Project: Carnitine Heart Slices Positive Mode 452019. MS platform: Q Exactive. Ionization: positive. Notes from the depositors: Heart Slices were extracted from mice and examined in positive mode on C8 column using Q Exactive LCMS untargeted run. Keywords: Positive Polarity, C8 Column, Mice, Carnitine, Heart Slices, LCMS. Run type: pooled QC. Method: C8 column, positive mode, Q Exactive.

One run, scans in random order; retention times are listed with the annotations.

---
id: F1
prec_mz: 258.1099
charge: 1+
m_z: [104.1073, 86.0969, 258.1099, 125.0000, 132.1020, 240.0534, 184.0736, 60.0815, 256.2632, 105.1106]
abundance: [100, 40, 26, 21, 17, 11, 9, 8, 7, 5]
Peaks explained: 184.0736 C5H15NO4P+, 125.0000 C2H6O4P+, 104.1073 C5H14NO+, 86.0969 C5H12N+. [M+H]+ of C8H20NO6P. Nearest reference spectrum Glycero-3-phosphocholine, C[N+](C)(C)CCOP(=O)([O-])OCC(O)CO; the fit is partial, so an isomer is as likely. RT 0.3 min.

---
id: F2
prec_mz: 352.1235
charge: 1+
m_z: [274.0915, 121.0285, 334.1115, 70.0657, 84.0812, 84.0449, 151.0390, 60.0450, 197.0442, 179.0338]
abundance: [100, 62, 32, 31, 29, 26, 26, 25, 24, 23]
C13H22NO10+; most likely C13H21NO10 as [M+H]+. No structure assigned. (p = 0.95). RT 2.0 min.
Candidates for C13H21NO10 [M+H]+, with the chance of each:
- N-Acetyl-9-O-acetylneuraminic acid, CC(=O)NC1C(O)CC(O)(C(=O)O)OC1C(O)C(O)COC(C)=O: 0.25
- CC(=O)NC1C(OC(C)=O)CC(O)(C(=O)O)OC1C(O)C(O)CO: 0.11
- 7-O-Acetyl-N-acetylneuraminic acid, CC(=O)NC1C(O)CC(O)(C(=O)O)OC1C(OC(C)=O)C(O)CO: 0.11
- CC(=O)NC1C(O)CC(O)(C(=O)O)OC1C(O)C(CO)OC(C)=O: 0.04
- CC(=O)NC(C(O)CC(=O)C(=O)O)C(O)C(O)C(O)COC(C)=O: 0.04
- something else: 0.45

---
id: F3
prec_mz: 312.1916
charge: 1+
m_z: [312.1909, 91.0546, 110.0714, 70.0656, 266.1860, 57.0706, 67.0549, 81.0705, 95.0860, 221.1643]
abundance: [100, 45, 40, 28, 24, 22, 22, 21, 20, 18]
Main product ions: 110.0714 C5H8N3+, 91.0546 C7H7+. C15H26N3O4+; most likely C15H25N3O4 as [M+H]+. No structure assigned. (p = 0.80). RT 1.9 min.
Candidates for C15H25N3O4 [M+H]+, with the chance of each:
- O=C(CCCCCCCCO)NC(Cc1cnc[nH]1)C(=O)O (in silico): 0.07
- CCCCCCCC(O)C(=O)NC(Cc1cnc[nH]1)C(=O)O (in silico): 0.06
- something else: 0.87

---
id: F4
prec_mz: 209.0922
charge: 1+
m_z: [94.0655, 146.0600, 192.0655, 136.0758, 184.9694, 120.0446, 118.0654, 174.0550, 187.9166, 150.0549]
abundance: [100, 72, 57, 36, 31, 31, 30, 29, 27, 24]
Formula C10H12N2O3, ion [M+H]+. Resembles Kynurenine (Nc1ccccc1C(=O)CC(N)C(=O)O) but not peak for peak; possibly an isomer. RT 0.5 min.

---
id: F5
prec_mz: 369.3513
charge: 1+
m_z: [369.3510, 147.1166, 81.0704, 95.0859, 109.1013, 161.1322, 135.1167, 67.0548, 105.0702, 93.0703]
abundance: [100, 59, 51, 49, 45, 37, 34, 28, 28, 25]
Fragment formulas: 147.1166 C11H15+, 81.0704 C6H9+. Composition C27H45+; not identified further. (p = 1.00). RT 1.3 min.

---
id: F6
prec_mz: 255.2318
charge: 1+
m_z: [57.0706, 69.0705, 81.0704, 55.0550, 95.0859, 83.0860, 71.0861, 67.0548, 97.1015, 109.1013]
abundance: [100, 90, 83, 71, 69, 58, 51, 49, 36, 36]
Precursor ion composition C16H31O2+; no structure assigned. RT 0.6 min.

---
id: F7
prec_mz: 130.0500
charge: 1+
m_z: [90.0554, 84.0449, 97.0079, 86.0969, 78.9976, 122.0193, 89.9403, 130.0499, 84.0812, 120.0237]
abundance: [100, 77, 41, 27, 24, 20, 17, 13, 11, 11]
Composition C5H8NO3+; not identified further. (p = 0.94). RT 1.8 min.
Candidates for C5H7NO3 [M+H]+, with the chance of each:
- Pyroglutamic acid, O=C1CCC(C(=O)O)N1: 0.13
- something else: 0.87

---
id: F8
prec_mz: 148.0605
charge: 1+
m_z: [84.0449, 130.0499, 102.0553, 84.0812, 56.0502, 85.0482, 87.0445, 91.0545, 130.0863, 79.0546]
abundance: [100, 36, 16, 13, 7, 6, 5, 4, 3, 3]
Best structure, with high confidence: glutamic acid, NC(CCC(=O)O)C(=O)O (C5H9NO4, [M+H]+). (p = 0.91). RT 0.6 min.
Candidates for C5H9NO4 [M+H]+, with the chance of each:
- glutamic acid, NC(CCC(=O)O)C(=O)O: 0.91
- something else: 0.09

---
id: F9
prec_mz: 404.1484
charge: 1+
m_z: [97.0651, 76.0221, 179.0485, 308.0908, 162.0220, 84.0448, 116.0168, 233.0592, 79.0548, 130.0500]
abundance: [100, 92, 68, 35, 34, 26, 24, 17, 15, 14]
Peaks explained: 308.0908 C10H18N3O6S+, 179.0485 C5H11N2O3S+, 97.0651 C6H9O+, 76.0221 C2H6NS+. C16H26N3O7S+; most likely C16H25N3O7S as [M+H]+. No structure assigned. (p = 0.94). RT 0.6 min.

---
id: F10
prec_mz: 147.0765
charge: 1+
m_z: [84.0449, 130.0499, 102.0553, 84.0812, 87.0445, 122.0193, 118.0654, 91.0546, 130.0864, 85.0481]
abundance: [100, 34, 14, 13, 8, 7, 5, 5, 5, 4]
Best structure, with high confidence: Glutamine, NC(=O)CCC(N)C(=O)O (C5H10N2O3, [M+H]+). (p = 0.91). RT 0.6 min.
Candidates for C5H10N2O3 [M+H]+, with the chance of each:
- Glutamine, NC(=O)CCC(N)C(=O)O: 0.91
- something else: 0.09

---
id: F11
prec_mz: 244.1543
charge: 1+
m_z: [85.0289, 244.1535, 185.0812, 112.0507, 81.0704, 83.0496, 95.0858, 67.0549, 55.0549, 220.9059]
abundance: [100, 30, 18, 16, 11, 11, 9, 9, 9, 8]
Assigned ions: 185.0812 C9H13O4+, 85.0289 C4H5O2+, 83.0496 C5H7O+, 81.0704 C6H9+. Lipid: CAR 5:1 (C12H21NO4, [M+H]+). RT 1.4 min.

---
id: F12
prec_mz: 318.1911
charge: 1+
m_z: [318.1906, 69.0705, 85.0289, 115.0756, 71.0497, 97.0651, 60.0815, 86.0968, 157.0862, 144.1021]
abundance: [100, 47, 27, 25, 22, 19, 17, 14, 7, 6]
Assigned ions: 85.0289 C4H5O2+, 69.0705 C5H9+. Fragments are those of a acylcarnitine. Mass fits CAR 8:1;O2, C15H27NO6, as [M+H]+. RT 0.7 min.

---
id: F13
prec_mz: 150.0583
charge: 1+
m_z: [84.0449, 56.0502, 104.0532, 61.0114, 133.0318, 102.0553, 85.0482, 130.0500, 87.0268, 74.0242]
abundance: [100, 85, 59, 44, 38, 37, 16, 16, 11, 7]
Level 3: C5H11NO2S | [M+H]+ | Methionine or isomer | CSCCC(N)C(=O)O. RT 0.3 min.

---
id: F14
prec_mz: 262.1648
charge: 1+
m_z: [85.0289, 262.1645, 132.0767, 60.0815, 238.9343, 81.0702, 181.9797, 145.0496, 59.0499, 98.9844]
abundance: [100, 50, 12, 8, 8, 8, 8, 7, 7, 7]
CAR 5:0;O, C12H23NO5, [M+H]+; acylcarnitine by its class-specific fragments. RT 0.5 min.

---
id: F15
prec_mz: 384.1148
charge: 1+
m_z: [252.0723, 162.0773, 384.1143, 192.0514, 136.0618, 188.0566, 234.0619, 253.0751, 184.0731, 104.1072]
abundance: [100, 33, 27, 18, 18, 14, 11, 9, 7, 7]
S-N6-succinyladenosine, C14H17N5O8, [M+H]+, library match (level 2). SMILES O=C(O)CC(Nc1ncnc2c1ncn2C1OC(CO)C(O)C1O)C(=O)O No standard was run, so an isomer is possible. RT 0.6 min.

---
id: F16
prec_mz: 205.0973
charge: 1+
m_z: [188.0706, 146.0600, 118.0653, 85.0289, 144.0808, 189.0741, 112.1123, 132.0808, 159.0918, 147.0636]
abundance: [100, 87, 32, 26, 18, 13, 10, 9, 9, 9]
Formula C11H12N2O2, ion [M+H]+. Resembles Tryptophan (NC(Cc1c[nH]c2ccccc12)C(=O)O) but not peak for peak; possibly an isomer. The spectrum does not separate it from O=C(O)CNCc1c[nH]c2ccccc12. RT 1.0 min.

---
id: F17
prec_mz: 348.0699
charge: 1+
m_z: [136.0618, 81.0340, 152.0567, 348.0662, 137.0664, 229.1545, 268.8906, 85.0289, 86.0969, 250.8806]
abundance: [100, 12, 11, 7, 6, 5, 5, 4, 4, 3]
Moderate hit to adenosine 5'-monophosphate, Nc1ncnc2c1ncn2C1OC(COP(=O)(O)O)C(O)C1O; C10H14N5O7P as [M+H]+. The formula is firmer than the structure. Ambiguous: 3'-AMP (Nc1ncnc2c1ncn2C1OC(CO)C(OP(=O)(O)O)C1O) fits too. RT 0.4 min.

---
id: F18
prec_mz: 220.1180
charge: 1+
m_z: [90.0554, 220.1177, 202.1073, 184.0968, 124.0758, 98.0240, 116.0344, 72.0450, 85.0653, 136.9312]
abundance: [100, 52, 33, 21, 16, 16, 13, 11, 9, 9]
[M+H]+ of pantothenic acid (C9H17NO5); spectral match. CC(C)(CO)C(O)C(=O)NCCC(=O)O. RT 0.6 min.

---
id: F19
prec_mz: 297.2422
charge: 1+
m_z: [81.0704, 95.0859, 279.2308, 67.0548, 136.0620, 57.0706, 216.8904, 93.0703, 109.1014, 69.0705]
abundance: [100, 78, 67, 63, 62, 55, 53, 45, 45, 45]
Assigned ions: 95.0859 C7H11+, 81.0704 C6H9+, 67.0548 C5H7+, 57.0706 C4H9+. Composition C18H33O3+; not identified further. (p = 1.00). RT 1.5 min.

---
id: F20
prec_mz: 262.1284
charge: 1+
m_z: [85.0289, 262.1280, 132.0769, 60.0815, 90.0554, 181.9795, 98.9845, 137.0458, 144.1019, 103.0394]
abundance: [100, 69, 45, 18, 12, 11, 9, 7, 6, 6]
Peaks explained: 90.0554 C3H8NO2+, 85.0289 C4H5O2+, 60.0815 C3H10N+. acylcarnitine; CAR 4:1;O2; C11H19NO6; [M+H]+. RT 0.3 min.

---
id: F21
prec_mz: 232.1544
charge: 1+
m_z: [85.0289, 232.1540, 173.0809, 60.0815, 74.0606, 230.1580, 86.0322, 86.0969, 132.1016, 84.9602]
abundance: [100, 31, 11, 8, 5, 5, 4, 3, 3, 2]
Fragments are those of a acylcarnitine. Mass fits CAR 4:0, C11H21NO4, as [M+H]+. RT 0.6 min.

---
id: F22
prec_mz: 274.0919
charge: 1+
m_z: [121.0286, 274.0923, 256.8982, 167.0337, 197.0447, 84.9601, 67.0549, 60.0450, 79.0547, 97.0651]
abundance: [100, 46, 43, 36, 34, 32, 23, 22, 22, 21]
Assigned ions: 197.0447 C9H9O5+, 167.0337 C8H7O4+, 121.0286 C7H5O2+. Composition C11H16NO7+; not identified further. Possibly formed in the source. (p = 1.00). RT 1.9 min.

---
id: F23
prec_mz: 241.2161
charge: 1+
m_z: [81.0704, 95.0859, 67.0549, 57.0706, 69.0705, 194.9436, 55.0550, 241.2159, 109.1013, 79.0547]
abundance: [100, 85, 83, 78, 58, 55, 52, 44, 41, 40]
Composition C15H29O2+; not identified further. (p = 1.00). RT 1.3 min.

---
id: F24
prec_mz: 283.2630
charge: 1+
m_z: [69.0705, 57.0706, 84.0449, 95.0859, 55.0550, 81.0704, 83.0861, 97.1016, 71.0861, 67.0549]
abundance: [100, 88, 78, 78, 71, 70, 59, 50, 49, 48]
Main product ions: 95.0859 C7H11+, 69.0705 C5H9+, 57.0706 C4H9+, 55.0550 C4H7+. Composition C18H35O2+; not identified further. (p = 1.00). RT 0.9 min.

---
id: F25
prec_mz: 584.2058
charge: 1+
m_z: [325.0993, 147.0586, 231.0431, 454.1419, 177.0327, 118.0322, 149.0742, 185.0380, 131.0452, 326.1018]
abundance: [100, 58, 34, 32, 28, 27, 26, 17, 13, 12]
Assigned ions: 185.0380 C7H9N2O2S+, 149.0742 C5H13N2OS+, 147.0586 C5H11N2OS+, 118.0322 C4H8NOS+. C21H38N5O10S2+; most likely C21H37N5O10S2 as [M+H]+. No structure assigned. (p = 0.94). RT 2.0 min.
Candidates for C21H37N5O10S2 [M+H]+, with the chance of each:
- CC(C)(CO)C(O)C(=O)NCCC(=O)NCCSSCC(NC(=O)CCC(N)C(=O)O)C(=O)NCC(=O)O (in silico): 0.23
- something else: 0.77

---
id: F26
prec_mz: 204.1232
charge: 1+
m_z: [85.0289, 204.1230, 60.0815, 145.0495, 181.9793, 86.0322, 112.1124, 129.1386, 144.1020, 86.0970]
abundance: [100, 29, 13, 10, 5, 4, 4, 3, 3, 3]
Neutral losses: C3H9N (trimethylamine) to 145.0495, C2H4O2 (acetic acid) to 144.1020. Marker ions: 85.0289 acylcarnitine marker, 60.0815 protonated trimethylamine. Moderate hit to Acetylcarnitine, CC(=O)OC(CC(=O)O)C[N+](C)(C)C; C9H18NO4 as [M]+. The formula is firmer than the structure. Lipid shorthand: CAR 2:0. RT 0.6 min.

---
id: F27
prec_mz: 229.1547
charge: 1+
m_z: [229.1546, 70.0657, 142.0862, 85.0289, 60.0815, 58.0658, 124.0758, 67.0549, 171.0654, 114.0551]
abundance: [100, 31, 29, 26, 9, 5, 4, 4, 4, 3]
Composition C11H21N2O3+; not identified further. (p = 0.99). RT 0.6 min.
Candidates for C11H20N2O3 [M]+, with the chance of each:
- Tmap, CC(C(=O)N1CCCC1C(=O)[O-])[N+](C)(C)C: 0.30
- something else: 0.70

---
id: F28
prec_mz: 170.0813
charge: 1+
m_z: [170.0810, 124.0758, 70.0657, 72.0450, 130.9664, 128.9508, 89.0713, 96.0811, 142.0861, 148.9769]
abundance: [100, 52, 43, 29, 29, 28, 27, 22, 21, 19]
Composition C8H12NO3+; not identified further. (p = 0.94). RT 0.6 min.

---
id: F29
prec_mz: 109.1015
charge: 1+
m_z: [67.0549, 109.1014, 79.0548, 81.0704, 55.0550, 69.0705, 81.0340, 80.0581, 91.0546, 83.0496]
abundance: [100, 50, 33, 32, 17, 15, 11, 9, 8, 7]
Composition C8H13+; not identified further. (p = 0.93). RT 0.2 min.

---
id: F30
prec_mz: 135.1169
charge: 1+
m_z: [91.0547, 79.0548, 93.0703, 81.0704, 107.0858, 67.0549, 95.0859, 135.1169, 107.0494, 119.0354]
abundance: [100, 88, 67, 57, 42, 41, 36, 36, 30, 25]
Composition C10H15+; not identified further. (p = 1.00). RT 0.2 min.

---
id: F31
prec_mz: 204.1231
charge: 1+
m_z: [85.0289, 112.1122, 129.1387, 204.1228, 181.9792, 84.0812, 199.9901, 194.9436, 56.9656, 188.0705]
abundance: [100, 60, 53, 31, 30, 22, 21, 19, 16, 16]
Composition C9H18NO4+; not identified further. (p = 1.00). RT 1.9 min.

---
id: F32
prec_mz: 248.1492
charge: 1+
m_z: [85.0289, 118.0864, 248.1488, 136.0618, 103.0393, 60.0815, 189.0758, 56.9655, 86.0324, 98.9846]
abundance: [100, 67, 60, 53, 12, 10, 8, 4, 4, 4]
[M+H]+ of CAR 4:0;O, C11H21NO5 (rule-based lipid annotation). The places of the oxygens and of any double bond are not determined. RT 0.5 min.

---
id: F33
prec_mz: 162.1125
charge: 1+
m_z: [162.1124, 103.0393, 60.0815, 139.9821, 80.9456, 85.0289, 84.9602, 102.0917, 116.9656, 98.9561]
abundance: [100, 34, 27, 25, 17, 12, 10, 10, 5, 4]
Composition C7H16NO3+; not identified further. (p = 1.00). RT 0.6 min.

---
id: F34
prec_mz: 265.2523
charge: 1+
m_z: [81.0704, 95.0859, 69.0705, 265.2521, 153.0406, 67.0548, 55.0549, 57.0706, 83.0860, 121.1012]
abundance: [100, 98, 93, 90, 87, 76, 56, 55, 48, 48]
Main product ions: 95.0859 C7H11+, 81.0704 C6H9+, 69.0705 C5H9+. Composition C18H33O+; not identified further. (p = 1.00). RT 1.3 min.

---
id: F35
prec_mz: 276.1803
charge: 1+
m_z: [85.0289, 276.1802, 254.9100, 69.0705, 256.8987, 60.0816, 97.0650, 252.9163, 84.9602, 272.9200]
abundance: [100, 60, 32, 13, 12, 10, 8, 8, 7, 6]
Assigned ions: 97.0650 C6H9O+, 85.0289 C4H5O2+, 69.0705 C5H9+, 60.0816 C3H10N+. Fragments are those of a acylcarnitine. Mass fits CAR 6:0;O, C13H25NO5, as [M+H]+. RT 1.2 min.

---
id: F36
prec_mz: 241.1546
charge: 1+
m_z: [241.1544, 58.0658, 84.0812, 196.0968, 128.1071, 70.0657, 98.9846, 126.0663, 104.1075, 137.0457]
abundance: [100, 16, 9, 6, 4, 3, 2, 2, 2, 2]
Composition C12H21N2O3+; not identified further. (p = 1.00). RT 0.3 min.
Candidates, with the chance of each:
- N,N-dimethyl-prolyl-proline, C[N+]1(C)CCCC1C(=O)N1CCCC1C(=O)O as [M]+: 0.30
- CN(C)CCC=CC(=O)N1CCCC1C(=O)O as [M+H]+ (in silico): 0.03
- something else: 0.67
